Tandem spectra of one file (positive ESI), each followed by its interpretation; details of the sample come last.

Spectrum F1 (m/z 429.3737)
m=121.0665 i=3; m=137.0964 i=3 "C9H13O+"; m=149.0964 i=3 "C10H13O+";
m=163.1124 i=8 "C11H15O+"; m=164.0840 i=11 "C10H12O2+•"; m=165.0917 i=73 "C10H13O2+";
m=166.0960 i=9; m=175.1121 i=2; m=177.0933 i=5;
m=179.1091 i=2; m=187.1125 i=2; m=191.1079 i=8 "C12H15O2+";
m=205.1227 i=9 "C13H17O2+"; m=219.1379 i=2; m=247.1711 i=2;
m=429.3751 i=100 "precursor"
Which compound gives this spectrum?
Ion formula C29H49O2+; adduct and structure open. Class: Prenol lipids. Retention time: 13.4 min.
Ranked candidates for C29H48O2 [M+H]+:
  Cc1c(C)c2c(c(C)c1O)CCC(C)(C=CCC(C)CCCC(C)CCCC(C)C)O2: 26%
  something else: 74%

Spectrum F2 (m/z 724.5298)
m=86.0971 i=3; m=121.0991 i=2; m=125.0009 i=7 "C2H6O4P+";
m=146.9826 i=2; m=184.0737 i=100 "C5H15NO4P+"; m=185.0782 i=2;
m=361.2762 i=12 "C23H37O3+"; m=362.2784 i=3; m=364.2650 i=8 "C25H34NO+";
m=365.2675 i=2; m=392.2976 i=3; m=484.2845 i=2;
m=542.4920 i=5; m=543.4952 i=2; m=583.5112 i=5 "C39H67O3+";
m=584.5145 i=4; m=666.4854 i=5 "C38H69NO6P+ (C3H6O lost)"; m=724.5299 i=8 "precursor"
Which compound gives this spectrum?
Ion formula C41H75NO7P+; adduct and structure open. Class: Glycerophospholipids. Retention time: 13.4 min.

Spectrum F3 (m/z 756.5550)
m=86.0970 i=4; m=125.0002 i=7 "C2H6O4P+"; m=184.0740 i=100 "C5H15NO4P+";
m=185.0766 i=7; m=756.5562 i=23 "precursor"
Which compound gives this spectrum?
Lipid: PC 34:3 (C42H78NO8P, [M+H]+). Retention time: 13.4 min.

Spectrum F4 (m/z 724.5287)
m=86.0958 i=3; m=95.0850 i=5 "C7H11+"; m=124.9981 i=6;
m=184.0743 i=100 "C5H15NO4P+"; m=185.0773 i=3; m=266.2849 i=4 "C18H36N+";
m=279.2703 i=6 "C19H35O+"; m=337.2742 i=4 "C21H37O3+"; m=361.2763 i=30 "C23H37O3+";
m=362.2810 i=8; m=364.2646 i=11; m=365.2658 i=4;
m=484.2818 i=4 "C25H43NO6P+"; m=542.4940 i=4 "C36H64NO2+"; m=583.5134 i=9 "C39H67O3+";
m=584.5187 i=4; m=666.4891 i=3; m=724.5294 i=15 "precursor"
What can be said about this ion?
Ion formula C41H75NO7P+; adduct and structure open. Class: Glycerophospholipids. Retention time: 13.4 min.

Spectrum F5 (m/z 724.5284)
m=86.0966 i=3; m=95.0857 i=4 "C7H11+"; m=119.0872 i=4;
m=125.0011 i=7 "C2H6O4P+"; m=184.0738 i=100 "C5H15NO4P+"; m=185.0782 i=4;
m=266.2858 i=5 "C18H36N+"; m=279.2686 i=4 "C19H35O+"; m=361.2755 i=74 "C23H37O3+";
m=362.2781 i=17; m=364.2630 i=43; m=365.2652 i=8;
m=438.2999 i=4; m=484.2899 i=5; m=542.4949 i=3;
m=583.5096 i=19 "C39H67O3+"; m=584.5114 i=9; m=724.5303 i=35 "precursor"
Which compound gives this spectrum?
Ion formula C41H75NO7P+; adduct and structure open. Class: Glycerophospholipids. Retention time: 13.5 min.

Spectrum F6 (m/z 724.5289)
m=93.0714 i=4; m=97.0647 i=4; m=125.0005 i=7 "C2H6O4P+";
m=184.0741 i=97 "C5H15NO4P+"; m=266.2875 i=5; m=337.2779 i=4;
m=361.2754 i=100 "C23H37O3+"; m=362.2809 i=20; m=363.2824 i=4;
m=364.2628 i=51; m=365.2651 i=6; m=484.2811 i=12 "C25H43NO6P+";
m=485.2885 i=4; m=542.4895 i=4; m=583.5105 i=26 "C39H67O3+";
m=584.5126 i=13; m=685.4394 i=4; m=724.5281 i=40 "precursor"
Identity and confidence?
Ion formula C41H75NO7P+; adduct and structure open. Class: Glycerophospholipids. Retention time: 13.5 min.

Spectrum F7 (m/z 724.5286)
m=93.0711 i=4; m=105.0715 i=4; m=121.1004 i=4;
m=124.9993 i=6 "C2H6O4P+"; m=147.1187 i=6; m=184.0744 i=100 "C5H15NO4P+";
m=266.2863 i=8 "C18H36N+"; m=330.2759 i=5; m=361.2754 i=92 "C23H37O3+";
m=362.2805 i=17; m=364.2636 i=39; m=365.2644 i=7;
m=484.2859 i=9 "C25H43NO6P+"; m=542.4954 i=4 "C36H64NO2+"; m=583.5098 i=28 "C39H67O3+";
m=584.5164 i=7 "C35H71NO3P+"; m=685.4337 i=5; m=724.5269 i=34 "precursor"
Best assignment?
Ion formula C41H75NO7P+; adduct and structure open. Class: Glycerophospholipids. Retention time: 13.6 min.

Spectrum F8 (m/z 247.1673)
m=80.9481 i=11; m=107.0620 i=4; m=110.0718 i=4;
m=117.9639 i=4; m=124.0646 i=4; m=124.0878 i=100 "C6H10N3+";
m=136.9627 i=4; m=137.0943 i=3; m=148.0865 i=4;
m=162.9045 i=5; m=169.0894 i=5; m=173.0925 i=3;
m=175.0828 i=4; m=178.0931 i=4; m=188.9903 i=3;
m=189.1368 i=3; m=190.1337 i=6 "C11H16N3+ (CH3N3 lost)"; m=220.0557 i=5
What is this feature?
Ion formula C12H19N6+; adduct and structure open. Retention time: 13.6 min.

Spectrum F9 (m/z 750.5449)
m=119.0876 i=15; m=120.9679 i=8 "C2H2O4P+"; m=125.0007 i=12 "C2H6O4P+";
m=184.0736 i=100 "C5H15NO4P+"; m=185.0780 i=7; m=203.1787 i=6;
m=361.2745 i=33 "C23H37O3+"; m=362.2792 i=11; m=387.2910 i=7 "C25H39O3+";
m=390.2791 i=18; m=568.5100 i=16 "C38H66NO2+"; m=569.5032 i=9;
m=609.5252 i=20 "C41H69O3+"; m=692.4951 i=6; m=746.5142 i=8;
m=747.5154 i=15; m=748.5131 i=8; m=750.5425 i=23 "precursor"
Which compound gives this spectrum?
Ion formula C43H77NO7P+; adduct and structure open. Class: Glycerophospholipids. Retention time: 13.6 min.

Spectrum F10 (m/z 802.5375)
m=86.0958 i=4 "C5H12N+"; m=123.1153 i=2; m=125.0007 i=5;
m=146.9824 i=15 "C2H5NaO4P+"; m=166.0611 i=2; m=184.0737 i=100;
m=185.0779 i=5; m=599.5134 i=3; m=619.4614 i=7;
m=621.4922 i=4; m=798.6013 i=2; m=799.6498 i=3;
m=802.5361 i=17 "precursor"
Best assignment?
Ion formula C44H78NNaO8P+; adduct and structure open. Class: Glycerophospholipids. Retention time: 13.6 min.

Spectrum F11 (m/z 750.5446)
m=184.0747 i=100 "C5H15NO4P+"; m=292.2997 i=9 "C20H38N+"; m=361.2748 i=44 "C23H37O3+";
m=362.2784 i=13; m=390.2752 i=20 "C24H38O4+•"; m=391.2896 i=12 "C27H37NO+•";
m=484.2878 i=8; m=568.5133 i=21 "C38H66NO2+"; m=569.5139 i=7;
m=570.5142 i=7; m=609.5250 i=42 "C41H69O3+"; m=610.5327 i=12 "C37H73NO3P+";
m=611.5410 i=7 "C41H71O3+"; m=692.5047 i=10 "C40H71NO6P+ (C3H6O lost)"; m=746.5109 i=19;
m=747.5164 i=24; m=748.5231 i=14; m=750.5438 i=39 "precursor"
Identity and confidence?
Ion formula C43H77NO7P+; adduct and structure open. Class: Glycerophospholipids. Retention time: 13.6 min.

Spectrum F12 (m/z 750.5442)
m=91.0541 i=9 "C7H7+"; m=119.0861 i=7 "C9H11+"; m=123.1155 i=9;
m=157.1006 i=15; m=184.0744 i=100 "C5H15NO4P+"; m=292.2992 i=10 "C20H38N+";
m=361.2745 i=73 "C23H37O3+"; m=362.2794 i=19; m=387.2937 i=15 "C28H37N+•";
m=390.2792 i=46; m=568.5107 i=20 "C38H66NO2+"; m=569.5110 i=10;
m=609.5234 i=25; m=610.5237 i=9 "C40H68NO3+"; m=692.5007 i=11 "C40H71NO6P+ (C3H6O lost)";
m=747.5220 i=21; m=748.5295 i=9; m=750.5488 i=43 "precursor"
What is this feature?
Ion formula C43H77NO7P+; adduct and structure open. Class: Glycerophospholipids. Retention time: 13.6 min.

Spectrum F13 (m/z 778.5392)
m=86.0960 i=3; m=124.9999 i=7 "C2H6O4P+"; m=184.0740 i=100 "C5H15NO4P+";
m=185.0772 i=5; m=778.5371 i=3 "precursor"
Best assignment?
phosphatidylcholine; PC 36:6; C44H76NO8P; [M+H]+. Only the total of carbons and double bonds is known. Retention time: 13.7 min.

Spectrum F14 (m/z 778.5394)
m=86.0970 i=3; m=125.0006 i=7 "C2H6O4P+"; m=184.0741 i=100 "C5H15NO4P+";
m=185.0775 i=4; m=778.5359 i=6 "precursor"
Best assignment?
PC 36:6, C44H76NO8P, [M+H]+; phosphatidylcholine by its class-specific fragments. Retention time: 13.7 min.

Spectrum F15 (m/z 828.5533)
m=124.9999 i=7; m=146.9823 i=11 "C2H5NaO4P+"; m=184.0732 i=100;
m=185.0761 i=4; m=185.1340 i=4 "C14H17+"; m=262.2523 i=8;
m=284.0020 i=6; m=305.9814 i=9; m=623.5065 i=5;
m=645.4777 i=6; m=645.5080 i=6; m=649.5244 i=10 "C43H69O4+";
m=768.4905 i=4; m=768.5253 i=4; m=825.4871 i=10;
m=826.4545 i=4; m=826.5175 i=5; m=828.5605 i=17 "precursor"
Best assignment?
Ion formula C46H80NNaO8P+; adduct and structure open. Class: Glycerophospholipids. Another ion of the same compound would help confirm this. Retention time: 13.7 min.

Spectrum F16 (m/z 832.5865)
m=86.0967 i=4; m=124.9998 i=11 "C2H6O4P+"; m=146.9823 i=9;
m=166.0659 i=2; m=184.0739 i=100 "C5H15NO4P+"; m=185.0760 i=3;
m=283.9936 i=3; m=645.4836 i=3; m=648.5719 i=6;
m=649.5782 i=3; m=650.5849 i=2; m=651.5457 i=6;
m=652.5999 i=5; m=810.6226 i=2; m=828.5540 i=8;
m=829.5676 i=5; m=830.7095 i=3; m=832.5867 i=24 "precursor"
Identity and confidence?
Likely formula C48H82NO8P ([M+H]+, ion C48H83NO8P+). Class: Glycerophospholipids. Retention time: 13.7 min.

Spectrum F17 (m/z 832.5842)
m=86.0962 i=8 "C5H12N+"; m=104.1048 i=5; m=125.0010 i=5 "C2H6O4P+";
m=146.9827 i=19; m=184.0741 i=100 "C5H15NO4P+"; m=185.0769 i=8;
m=253.1090 i=3; m=516.1714 i=3; m=645.4894 i=7 "C36H70O7P+";
m=650.5793 i=4; m=652.5919 i=5 "C40H78NO5+"; m=768.4941 i=5;
m=776.6120 i=4; m=811.6004 i=3; m=828.5490 i=11;
m=829.5563 i=11; m=830.5624 i=5; m=832.5788 i=28 "precursor"
Identity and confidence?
Likely formula C48H82NO8P ([M+H]+, ion C48H83NO8P+). Class: Glycerophospholipids. Retention time: 13.7 min.

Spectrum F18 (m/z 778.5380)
m=86.0968 i=4; m=125.0001 i=7 "C2H6O4P+"; m=184.0741 i=100 "C5H15NO4P+";
m=185.0779 i=5; m=778.5377 i=4 "precursor"
Which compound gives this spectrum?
phosphatidylcholine; PC 36:6; C44H76NO8P; [M+H]+. Retention time: 13.8 min.

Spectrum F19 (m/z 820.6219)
m=85.1002 i=8; m=104.1076 i=6 "C5H14NO+"; m=125.0006 i=12 "C2H6O4P+";
m=146.9821 i=16; m=149.0449 i=5; m=184.0745 i=100 "C5H15NO4P+";
m=185.0803 i=21; m=305.9791 i=12; m=460.3164 i=5;
m=487.2145 i=4; m=638.5330 i=5; m=751.5801 i=9;
m=759.5720 i=4 "C46H80O6P+ (C2H7NO lost)"; m=816.6722 i=5; m=816.7394 i=4;
m=817.5851 i=10; m=818.6221 i=4; m=820.6249 i=17
What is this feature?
Lipid PC O-40:6 (C48H86NO7P, [M+H]+); chains and positions are not fixed. Retention time: 13.8 min.

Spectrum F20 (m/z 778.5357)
m=86.0982 i=2; m=125.0008 i=7 "C2H6O4P+"; m=184.0743 i=100 "C5H15NO4P+";
m=185.0782 i=6; m=778.5361 i=5 "precursor"
What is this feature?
Level 3: PC 36:6 | C44H76NO8P | [M+H]+. Retention time: 13.8 min.

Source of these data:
Source: Homo sapiens
Mass spectrometer: maXis 4G
Preparation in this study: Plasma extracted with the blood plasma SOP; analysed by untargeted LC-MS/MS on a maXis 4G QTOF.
Material: blood plasma
Clinical group: healthy
Project: Nobel twin study blood plasma
Tags: blood, serum, twins, NAFLD, Cirrhosis
MassIVE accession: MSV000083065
